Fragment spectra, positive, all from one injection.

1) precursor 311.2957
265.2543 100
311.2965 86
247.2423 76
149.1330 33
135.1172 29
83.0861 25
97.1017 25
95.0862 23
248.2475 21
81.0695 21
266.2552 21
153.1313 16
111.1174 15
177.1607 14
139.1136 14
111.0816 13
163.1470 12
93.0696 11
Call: Likely formula C20H38O2 ([M+H]+, ion C20H39O2+). Class: Fatty Acyls. (p = 0.96). Elutes at 446 s.
Peaks: 311.2965 = C20H39O2+ precursor; 265.2543 = C18H33O+; 247.2423 = C18H31+; 149.1330 = C11H17+; 135.1172 = C10H15+; 111.1174 = C8H15+; 111.0816 = C7H11O+; 97.1017 = C7H13+; 95.0862 = C7H11+; 93.0696 = C7H9+; 83.0861 = C6H11+; 81.0695 = C6H9+

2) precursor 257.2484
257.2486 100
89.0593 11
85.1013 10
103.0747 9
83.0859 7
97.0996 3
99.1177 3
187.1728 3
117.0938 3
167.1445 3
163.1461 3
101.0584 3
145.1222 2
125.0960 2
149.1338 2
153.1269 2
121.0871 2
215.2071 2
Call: Composition C16H33O2+; not identified further. Class: Fatty Acyls. (p = 1.00). Elutes at 447 s.
Peaks: 257.2486 = C16H33O2+ precursor; 145.1222 = C8H17O2+; 125.0960 = C8H13O+; 103.0747 = C5H11O2+; 99.1177 = C7H15+; 85.1013 = C6H13+; 83.0859 = C6H11+
Candidates for C16H32O2 [M+H]+, with the chance of each: Methyl pentadecanoate, CCCCCCCCCCCCCCC(=O)OC, p=0.30; Tetradecyl acetate, CCCCCCCCCCCCCCOC(C)=O, p=0.03; something else, p=0.67

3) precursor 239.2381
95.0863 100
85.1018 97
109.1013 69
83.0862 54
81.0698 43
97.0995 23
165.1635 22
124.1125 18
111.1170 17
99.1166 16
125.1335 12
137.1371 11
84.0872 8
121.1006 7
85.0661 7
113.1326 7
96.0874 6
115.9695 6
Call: Composition C16H31O+; not identified further. Class: Fatty Acyls. (p = 1.00). Elutes at 447 s.
Peaks: 165.1635 = C12H21+; 125.1335 = C9H17+; 121.1006 = C9H13+; 113.1326 = C8H17+; 111.1170 = C8H15+; 109.1013 = C8H13+; 99.1166 = C7H15+; 95.0863 = C7H11+; 85.1018 = C6H13+; 83.0862 = C6H11+; 81.0698 = C6H9+

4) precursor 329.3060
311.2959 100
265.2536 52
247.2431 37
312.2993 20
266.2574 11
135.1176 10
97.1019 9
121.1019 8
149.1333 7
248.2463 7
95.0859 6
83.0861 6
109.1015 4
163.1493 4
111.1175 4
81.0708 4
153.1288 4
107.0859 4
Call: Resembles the [M+H]+ spectrum of Methyl 12-hydroxyoctadecanoate (CCCCCCC(O)CCCCCCCCCCC(=O)OC, m/z 315.2894); the precursor differs by +CH2. That gives C20H40O3 ([M+H]+). Likely change: one more CH2 (methylated form or homolog). Treat the relationship as a lead only. Elutes at 449 s.
Peaks: 311.2959 = C20H39O2+; 265.2536 = C18H33O+; 247.2431 = C18H31+; 163.1493 = C12H19+; 149.1333 = C11H17+; 135.1176 = C10H15+; 121.1019 = C9H13+; 111.1175 = C8H15+; 109.1015 = C8H13+; 107.0859 = C8H11+; 97.1019 = C7H13+; 95.0859 = C7H11+; 83.0861 = C6H11+; 81.0708 = C6H9+

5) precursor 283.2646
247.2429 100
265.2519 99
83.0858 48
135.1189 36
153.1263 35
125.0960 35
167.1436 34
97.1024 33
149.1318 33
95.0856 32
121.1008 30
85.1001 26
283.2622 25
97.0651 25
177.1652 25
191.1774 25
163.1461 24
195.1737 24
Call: Composition C18H35O2+; not identified further. (p = 1.00). Elutes at 453 s.
Peaks: 283.2622 = C18H35O2+ precursor; 265.2519 = C18H33O+; 247.2429 = C18H31+; 195.1737 = C13H23O+; 167.1436 = C11H19O+; 149.1318 = C11H17+; 125.0960 = C8H13O+; 121.1008 = C9H13+; 97.0651 = C6H9O+; 95.0856 = C7H11+; 83.0858 = C6H11+

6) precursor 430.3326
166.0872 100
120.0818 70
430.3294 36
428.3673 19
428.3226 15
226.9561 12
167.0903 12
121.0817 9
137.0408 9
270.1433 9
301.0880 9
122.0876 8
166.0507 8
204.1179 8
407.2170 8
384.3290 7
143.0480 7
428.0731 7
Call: Composition C27H44NO3+; not identified further. (p = 0.99). Elutes at 457 s.
Peaks: 430.3294 = C27H44NO3+ precursor; 384.3290 = C26H42NO+; 166.0872 = C9H12NO2+; 166.0507 = C8H8NO3+; 120.0818 = C8H10N+

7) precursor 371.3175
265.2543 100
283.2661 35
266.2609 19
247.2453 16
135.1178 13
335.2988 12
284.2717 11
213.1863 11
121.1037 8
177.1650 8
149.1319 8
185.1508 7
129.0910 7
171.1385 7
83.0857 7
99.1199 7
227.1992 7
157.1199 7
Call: Likely formula C22H42O4 ([M+H]+, ion C22H43O4+). Class: Fatty Acyls. (p = 0.96). Elutes at 461 s.
Peaks: 265.2543 = C18H33O+; 213.1863 = C13H25O2+; 177.1650 = C13H21+; 171.1385 = C10H19O2+; 149.1319 = C11H17+; 135.1178 = C10H15+; 129.0910 = C7H13O2+; 83.0857 = C6H11+
Candidates for C22H42O4 [M+H]+, with the chance of each: 12-butanoyloxyoctadecanoic acid, CCCCCCC(CCCCCCCCCCC(=O)O)OC(=O)CCC, p=0.09; 9-butanoyloxyoctadecanoic acid, CCCCCCCCCC(CCCCCCCC(=O)O)OC(=O)CCC, p=0.06; something else, p=0.85

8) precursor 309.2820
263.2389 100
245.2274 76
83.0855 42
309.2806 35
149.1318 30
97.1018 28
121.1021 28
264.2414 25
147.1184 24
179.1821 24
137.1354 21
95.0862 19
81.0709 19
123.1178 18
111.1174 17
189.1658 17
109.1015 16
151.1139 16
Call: Likely formula C20H36O2 ([M+H]+, ion C20H37O2+). Class: Fatty Acyls. (p = 0.95). Elutes at 497 s.
Peaks: 309.2806 = C20H37O2+ precursor; 263.2389 = C18H31O+; 245.2274 = C18H29+; 149.1318 = C11H17+; 123.1178 = C9H15+; 121.1021 = C9H13+; 111.1174 = C8H15+; 109.1015 = C8H13+; 97.1018 = C7H13+; 95.0862 = C7H11+; 83.0855 = C6H11+; 81.0709 = C6H9+

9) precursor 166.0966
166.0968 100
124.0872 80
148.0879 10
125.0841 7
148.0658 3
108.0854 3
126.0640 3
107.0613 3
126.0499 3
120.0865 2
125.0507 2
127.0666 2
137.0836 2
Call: Likely formula C8H11N3O ([M+H]+, ion C8H12N3O+). Class: Organonitrogen compounds. (p = 0.95). Elutes at 515 s.
Peaks: 166.0968 = C8H12N3O+ precursor; 148.0879 = C8H10N3+; 124.0872 = C6H10N3+
Candidates for C8H11N3O [M+H]+, with the chance of each: N-(2,5-dimethylpyrimidin-4-yl)acetamide, CC(=O)Nc1nc(C)ncc1C (in silico), p=0.08; N-(2,6-dimethylpyrimidin-4-yl)acetamide, CC(=O)Nc1cc(C)nc(C)n1 (in silico), p=0.06; N-(4,6-dimethylpyrimidin-2-yl)acetamide, CC(=O)Nc1nc(C)cc(C)n1, p=0.06; something else, p=0.80

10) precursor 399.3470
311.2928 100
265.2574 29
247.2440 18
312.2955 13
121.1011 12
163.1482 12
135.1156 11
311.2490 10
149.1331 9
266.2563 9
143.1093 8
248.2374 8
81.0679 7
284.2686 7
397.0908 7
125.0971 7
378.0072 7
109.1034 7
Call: Composition C24H47O4+; not identified further. Class: Fatty Acyls. (p = 0.96). Elutes at 518 s.
Peaks: 311.2928 = C20H39O2+; 163.1482 = C12H19+; 149.1331 = C11H17+; 125.0971 = C8H13O+; 121.1011 = C9H13+
Candidates for C24H46O4 [M+H]+, with the chance of each: Dilauroyl peroxide, CCCCCCCCCCCC(=O)OOC(=O)CCCCCCCCCCC, p=0.25; 2,2-bis(hydroxymethyl)butyl (Z)-octadec-9-enoate, CCCCCCCCC=CCCCCCCCC(=O)OCC(CC)(CO)CO, p=0.14; 1-(2-hydroxypropoxy)propan-2-yl (Z)-octadec-9-enoate, CCCCCCCCC=CCCCCCCCC(=O)OC(C)COCC(C)O, p=0.07; 2-(2-ethoxyethoxy)ethyl (Z)-octadec-9-enoate, CCCCCCCCC=CCCCCCCCC(=O)OCCOCCOCC, p=0.05; 8-hexanoyloxyoctadecanoic acid, CCCCCCCCCCC(CCCCCCC(=O)O)OC(=O)CCCCC, p=0.04; something else, p=0.45

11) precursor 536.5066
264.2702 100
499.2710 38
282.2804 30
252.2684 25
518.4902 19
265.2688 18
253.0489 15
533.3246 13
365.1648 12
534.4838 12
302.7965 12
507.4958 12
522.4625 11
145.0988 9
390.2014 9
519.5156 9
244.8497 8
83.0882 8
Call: Lipid: Cer 18:1;O2/16:1 (C34H65NO3, [M+H]+). Elutes at 523 s.
Peaks: 518.4902 = C34H64NO2+; 282.2804 = C18H36NO+; 264.2702 = C18H34N+; 252.2684 = C17H34N+

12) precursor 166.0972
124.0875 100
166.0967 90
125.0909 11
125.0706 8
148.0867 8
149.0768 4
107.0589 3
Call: Likely formula C8H11N3O ([M+H]+, ion C8H12N3O+). (p = 0.98). Elutes at 555 s.
Peaks: 166.0967 = C8H12N3O+ precursor; 148.0867 = C8H10N3+; 125.0706 = C6H9N2O+; 124.0875 = C6H10N3+
Candidates for C8H11N3O [M+H]+, with the chance of each: N-(4,6-dimethylpyrimidin-2-yl)acetamide, CC(=O)Nc1nc(C)cc(C)n1, p=0.05; N-(2,5-dimethylpyrimidin-4-yl)acetamide, CC(=O)Nc1nc(C)ncc1C (in silico), p=0.05; something else, p=0.90

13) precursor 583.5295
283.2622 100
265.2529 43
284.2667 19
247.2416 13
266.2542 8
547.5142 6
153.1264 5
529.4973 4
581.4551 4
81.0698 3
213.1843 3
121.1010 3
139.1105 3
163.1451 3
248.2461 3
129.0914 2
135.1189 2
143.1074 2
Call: Likely formula C36H70O5 ([M+H]+, ion C36H71O5+). Class: Fatty Acyls. (p = 0.97). Elutes at 562 s.
Peaks: 529.4973 = C36H65O2+; 283.2622 = C18H35O2+; 265.2529 = C18H33O+; 247.2416 = C18H31+
Candidates for C36H70O5 [M+H]+, with the chance of each: 12-(12-hydroxyoctadecanoyloxy)octadecanoic acid, CCCCCCC(O)CCCCCCCCCCC(=O)OC(CCCCCC)CCCCCCCCCCC(=O)O, p=0.13; 12-(7-hydroxyoctadecanoyloxy)octadecanoic acid, CCCCCCCCCCCC(O)CCCCCC(=O)OC(CCCCCC)CCCCCCCCCCC(=O)O, p=0.06; something else, p=0.81

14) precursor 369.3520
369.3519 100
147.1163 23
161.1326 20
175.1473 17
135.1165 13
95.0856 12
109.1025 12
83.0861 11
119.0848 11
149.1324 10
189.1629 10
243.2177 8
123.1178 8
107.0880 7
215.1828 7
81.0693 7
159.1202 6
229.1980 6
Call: Composition C27H45+; not identified further. Class: Steroids and steroid derivatives. (p = 1.00). Elutes at 570 s.
Peaks: 369.3519 = C27H45+ precursor; 189.1629 = C14H21+; 175.1473 = C13H19+; 161.1326 = C12H17+; 149.1324 = C11H17+; 147.1163 = C11H15+; 135.1165 = C10H15+; 123.1178 = C9H15+; 119.0848 = C9H11+; 95.0856 = C7H11+; 83.0861 = C6H11+; 81.0693 = C6H9+

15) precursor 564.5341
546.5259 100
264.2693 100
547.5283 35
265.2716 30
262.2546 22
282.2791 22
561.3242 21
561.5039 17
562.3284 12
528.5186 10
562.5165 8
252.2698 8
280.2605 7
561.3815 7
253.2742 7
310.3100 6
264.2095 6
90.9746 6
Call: [M+H]+ of Cer 18:1;O2/18:1, C36H69NO3 (rule-based lipid annotation). Elutes at 588 s.
Peaks: 546.5259 = C36H68NO2+; 310.3100 = C20H40NO+; 282.2791 = C18H36NO+; 264.2693 = C18H34N+; 262.2546 = C18H32N+; 252.2698 = C17H34N+

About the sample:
Source: Homo sapiens
Acquired on: impact
Extract: ethanol-water (9:1)
Clinical group: healthy
Material: feces
Time: day 18
Method: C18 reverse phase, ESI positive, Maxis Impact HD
Project: Malawi Legume Study
Keywords: Stool, metabolomics
